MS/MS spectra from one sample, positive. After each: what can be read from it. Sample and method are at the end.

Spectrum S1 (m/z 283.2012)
• mass=85.065;height=51 "C5H9O+"
• mass=89.060;height=503
• mass=126.055;height=201 "C6H8NO2+"
• mass=133.086;height=211
• mass=143.082;height=281 "C6H11N2O2+"
• mass=183.113;height=639 "C9H15N2O2+"
• mass=184.116;height=53
• mass=232.928;height=45
• mass=239.149;height=169
• mass=283.201;height=999 "precursor"
Likely formula C15H26N2O3 ([M+H]+, ion C15H27N2O3+). Eluted at 0.5 min.
Ranked candidates for C15H26N2O3 [M+H]+: 14% CC1(C)CC(O)CC(C)(C)N1CCN1C(=O)CCC1=O (in silico); 86% something else

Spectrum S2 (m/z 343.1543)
• mass=87.044;height=147 "C4H7O2+"
• mass=89.060;height=163
• mass=105.034;height=671 "C7H5O+"
• mass=123.117;height=94 "C9H15+"
• mass=133.086;height=98
• mass=144.102;height=346
• mass=163.076;height=999 "C10H11O2+"
• mass=164.079;height=100
• mass=181.049;height=105 "C9H9O4+"
• mass=327.201;height=61
Ion formula C20H23O5+; adduct and structure open. Class: Benzene and substituted derivatives. Eluted at 1.6 min.
Ranked candidates for C20H22O5 [M+H]+: 30% Di(propylene glycol) dibenzoate, CC(COCC(C)OC(=O)c1ccccc1)OC(=O)c1ccccc1; 22% 2-(2-benzoyloxypropoxy)propyl benzoate, CC(COC(=O)c1ccccc1)OCC(C)OC(=O)c1ccccc1; 12% 3-(3-benzoyloxypropoxy)propyl benzoate, O=C(OCCCOCCCOC(=O)c1ccccc1)c1ccccc1; 6% 2-(1-benzoyloxypropan-2-yloxy)propyl benzoate, CC(COC(=O)c1ccccc1)OC(C)COC(=O)c1ccccc1; 30% something else

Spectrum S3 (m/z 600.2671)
• mass=102.091;height=135
• mass=249.112;height=999 "C14H17O4+"
• mass=250.116;height=144
Ion formula C28H42NO13+; adduct and structure open. Class: Lignan glycosides. Eluted at 2.0 min.

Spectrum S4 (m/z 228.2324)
• mass=62.061;height=38 "C2H8NO+"
• mass=67.055;height=53 "C5H7+"
• mass=69.070;height=85 "C5H9+"
• mass=90.977;height=35
• mass=93.070;height=32 "C7H9+"
• mass=95.086;height=32 "C7H11+"
• mass=109.101;height=102 "C8H13+"
• mass=121.101;height=69 "C9H13+"
• mass=163.941;height=33
• mass=228.232;height=999 "precursor"
Likely formula C14H29NO ([M+H]+, ion C14H30NO+). Eluted at 2.4 min.
Ranked candidates for C14H29NO [M+H]+: 18% 2-(cyclododecylamino)ethanol, OCCNC1CCCCCCCCCCC1; 8% 2-(dodec-1-enylamino)ethanol, CCCCCCCCCCC=CNCCO; 74% something else

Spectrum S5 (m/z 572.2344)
• mass=181.050;height=999 "C9H9O4+"
• mass=182.052;height=153
• mass=185.081;height=197 "C9H13O4+"
• mass=199.060;height=164 "C9H11O5+"
Likely formula C26H34O13 ([M+NH4]+, ion C26H38NO13+). Class: Tannins. Eluted at 2.4 min.
Ranked candidates for C26H34O13 [M+NH4]+: 8% COc1cc(C(=O)OCC2OC(Oc3c(OC)cc(CCCO)cc3OC)C(O)C(O)C2O)cc(OC)c1O (in silico); 3% COc1cc(C(=O)OCC2OC(Oc3c(OC)cc(CC(C)O)cc3OC)C(O)C(O)C2O)cc(OC)c1O (in silico); 89% something else

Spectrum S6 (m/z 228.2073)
• mass=57.070;height=48 "C4H9+"
• mass=72.081;height=999 "C4H10N+"
• mass=73.085;height=42
• mass=90.977;height=74
• mass=156.139;height=556 "C9H18NO+"
• mass=157.142;height=62
• mass=183.149;height=618 "C10H19N2O+"
• mass=184.153;height=78
Ion formula C12H26N3O+; adduct and structure open. Eluted at 2.5 min.

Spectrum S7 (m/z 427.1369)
• mass=74.097;height=25
• mass=81.070;height=31 "C6H9+"
• mass=102.091;height=45
• mass=107.085;height=28 "C8H11+"
• mass=123.117;height=25 "C9H15+"
• mass=230.055;height=345 "C11H11NaO4+•"
• mass=231.060;height=45
• mass=232.930;height=46
• mass=347.191;height=21
• mass=427.137;height=999 "precursor"
Likely formula C21H24O8 ([M+Na]+, ion C21H24NaO8+). Eluted at 2.5 min.

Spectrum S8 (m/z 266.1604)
• mass=59.050;height=137 "C3H7O+"
• mass=87.044;height=999 "C4H7O2+"
• mass=220.907;height=65
Likely formula C11H20O6 ([M+NH4]+, ion C11H24NO6+). Eluted at 2.8 min.

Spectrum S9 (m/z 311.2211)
• mass=67.055;height=378 "C5H7+"
• mass=71.086;height=509 "C5H11+"
• mass=81.070;height=308 "C6H9+"
• mass=95.086;height=360 "C7H11+"
• mass=99.081;height=378 "C6H11O+"
• mass=109.101;height=467 "C8H13+"
• mass=125.096;height=350 "C8H13O+"
• mass=139.112;height=327 "C9H15O+"
• mass=173.117;height=292
• mass=293.211;height=999 "C18H29O3+"
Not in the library, but it fragments like FA 18:3;O offset by +15.9949 = +O. (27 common, 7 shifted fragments) That gives C18H30O4 ([M+H]+). The formula is firmer than the structure. Eluted at 3.2 min.

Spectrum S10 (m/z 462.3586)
• mass=64.978;height=39
• mass=85.065;height=50 "C5H9O+"
• mass=102.092;height=74 "C5H12NO+"
• mass=125.097;height=44 "C8H13O+"
• mass=219.175;height=270 "C15H23O+"
• mass=227.128;height=44 "C12H19O4+"
• mass=266.175;height=149 "C15H24NO3+"
• mass=362.269;height=397 "C22H36NO3+"
• mass=414.257;height=38
• mass=462.358;height=999 "precursor"
Likely formula C28H47NO4 ([M+H]+, ion C28H48NO4+). Eluted at 3.4 min.
Ranked candidates for C28H47NO4 [M+H]+: 21% CC(C)(C)c1cc(CCC(=O)OCCN2C(C)(C)CC(O)CC2(C)C)cc(C(C)(C)C)c1O (in silico); 4% CC(C)(C)c1cc(CCC(=O)OC2CC(C)(C)N(CCO)C(C)(C)C2)cc(C(C)(C)C)c1O; 4% CCCCc1cc(CCC(=O)OCCN2C(C)(C)CC(O)CC2(C)C)cc(CCCC)c1O; 71% something else

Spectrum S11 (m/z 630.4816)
• mass=57.070;height=296 "C4H9+"
• mass=71.086;height=266 "C5H11+"
• mass=73.065;height=53 "C4H9O+"
• mass=85.101;height=161 "C6H13+"
• mass=87.044;height=59 "C4H7O2+"
• mass=89.060;height=999 "C4H9O2+"
• mass=133.086;height=536 "C6H13O3+"
• mass=177.113;height=125 "C8H17O4+"
• mass=287.258;height=50 "C17H35O3+"
• mass=447.351;height=50
Likely formula C31H64O11 ([M+NH4]+, ion C31H68NO11+). Class: Organooxygen compounds. Eluted at 4.4 min.
Ranked candidates for C31H64O11 [M+NH4]+: 55% CCCCCCCCCCCOCCOCCOCCOCCOCCOCCOCCOCCOCCOCCO; 45% something else

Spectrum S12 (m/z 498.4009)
• mass=57.070;height=219 "C4H9+"
• mass=71.086;height=189 "C5H11+"
• mass=85.101;height=200 "C6H13+"
• mass=87.044;height=83 "C4H7O2+"
• mass=89.060;height=999 "C4H9O2+"
• mass=90.977;height=67
• mass=133.086;height=511 "C6H13O3+"
• mass=177.112;height=150 "C8H17O4+"
• mass=226.951;height=65
• mass=327.202;height=111 "C14H31O8+"
Likely formula C25H52O8 ([M+NH4]+, ion C25H56NO8+). Class: Organooxygen compounds. Eluted at 4.4 min.
Ranked candidates for C25H52O8 [M+NH4]+: 55% CCCCCCCCCCCOCCOCCOCCOCCOCCOCCOCCO; 45% something else

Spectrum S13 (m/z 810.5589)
• mass=57.070;height=125 "C4H9+"
• mass=71.086;height=308 "C5H11+"
• mass=85.101;height=160 "C6H13+"
• mass=87.044;height=262 "C4H7O2+"
• mass=89.060;height=999 "C4H9O2+"
• mass=121.065;height=126 "C8H9O+"
• mass=133.086;height=567 "C6H13O3+"
• mass=177.113;height=171 "C8H17O4+"
• mass=247.206;height=135 "C17H27O+"
• mass=291.232;height=166 "C19H31O2+"
Likely formula C41H76O14 ([M+NH4]+, ion C41H80NO14+). Class: Phenol ethers. Eluted at 4.4 min.
Ranked candidates for C41H76O14 [M+NH4]+: 46% CCCCCCCCCc1ccc(OCCOCCOCCOCCOCCOCCOCCOCCOCCOCCOCCOCCOCCO)cc1; 7% CCCCCCC(C)(C)c1ccc(OCCOCCOCCOCCOCCOCCOCCOCCOCCOCCOCCOCCOCCO)cc1; 5% CCC(C)CCC(CC)c1ccc(OCCOCCOCCOCCOCCOCCOCCOCCOCCOCCOCCOCCOCCO)cc1; 4% CCCCCC(C)(CC)c1ccc(OCCOCCOCCOCCOCCOCCOCCOCCOCCOCCOCCOCCOCCO)cc1; 38% something else

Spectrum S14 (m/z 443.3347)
• mass=57.070;height=48 "C4H9+"
• mass=69.070;height=48 "C5H9+"
• mass=73.029;height=346 "C3H5O2+"
• mass=90.977;height=214
• mass=95.085;height=52 "C7H11+"
• mass=97.065;height=54 "C6H9O+"
• mass=125.059;height=97 "C7H9O2+"
• mass=256.227;height=118
• mass=370.369;height=92
• mass=443.336;height=999 "precursor"
Likely formula C23H48O6 ([M+Na]+, ion C23H48NaO6+). Class: Organooxygen compounds. This ion alone may not settle the call. Eluted at 4.6 min.

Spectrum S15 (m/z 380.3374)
• mass=57.070;height=291 "C4H9+"
• mass=71.086;height=250 "C5H11+"
• mass=85.101;height=211 "C6H13+"
• mass=89.060;height=999
• mass=133.086;height=407
• mass=151.097;height=77 "C6H15O4+"
• mass=177.113;height=108
• mass=195.123;height=483 "C8H19O5+"
• mass=363.312;height=329 "C20H43O5+"
• mass=364.314;height=95
[M+NH4]+ of C20H42O5: 3,6,9,12-Tetraoxatetracosan-1-ol, CCCCCCCCCCCCOCCOCCOCCOCCO, or an isomer much like it. Class: Organooxygen compounds. Eluted at 4.7 min.
Ranked candidates for C20H42O5 [M+NH4]+: 41% 3,6,9,12-Tetraoxatetracosan-1-ol, CCCCCCCCCCCCOCCOCCOCCOCCO; 59% something else

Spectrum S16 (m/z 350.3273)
• mass=57.070;height=403 "C4H9+"
• mass=71.086;height=386 "C5H11+"
• mass=85.101;height=244 "C6H13+"
• mass=89.060;height=931
• mass=107.071;height=54 "C4H11O3+"
• mass=133.086;height=193
• mass=151.097;height=999 "C6H15O4+"
• mass=152.100;height=62
• mass=333.300;height=91 "C19H41O4+"
Likely formula C19H40O4 ([M+NH4]+, ion C19H44NO4+). Class: Organooxygen compounds. Eluted at 4.8 min.
Ranked candidates for C19H40O4 [M+NH4]+: 56% 2-[2-(2-tridecoxyethoxy)ethoxy]ethanol, CCCCCCCCCCCCCOCCOCCOCCO; 7% 2-[2-[2-(11-methyldodecoxy)ethoxy]ethoxy]ethanol, CC(C)CCCCCCCCCCOCCOCCOCCO; 37% something else

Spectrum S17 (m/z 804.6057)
• mass=57.070;height=98 "C4H9+"
• mass=71.086;height=207 "C5H11+"
• mass=85.101;height=62 "C6H13+"
• mass=87.044;height=78 "C4H7O2+"
• mass=89.060;height=999 "C4H9O2+"
• mass=133.086;height=494 "C6H13O3+"
• mass=177.112;height=226 "C8H17O4+"
• mass=406.198;height=59
• mass=626.391;height=60
• mass=772.553;height=60
Likely formula C40H82O14 ([M+NH4]+, ion C40H86NO14+). Class: Organooxygen compounds. Eluted at 5.0 min.
Ranked candidates for C40H82O14 [M+NH4]+: 51% CCCCCCCCCCCCCCOCCOCCOCCOCCOCCOCCOCCOCCOCCOCCOCCOCCOCCO; 49% something else

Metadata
Instrument: Q Exactive
Method: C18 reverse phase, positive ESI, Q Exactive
Run type: blank
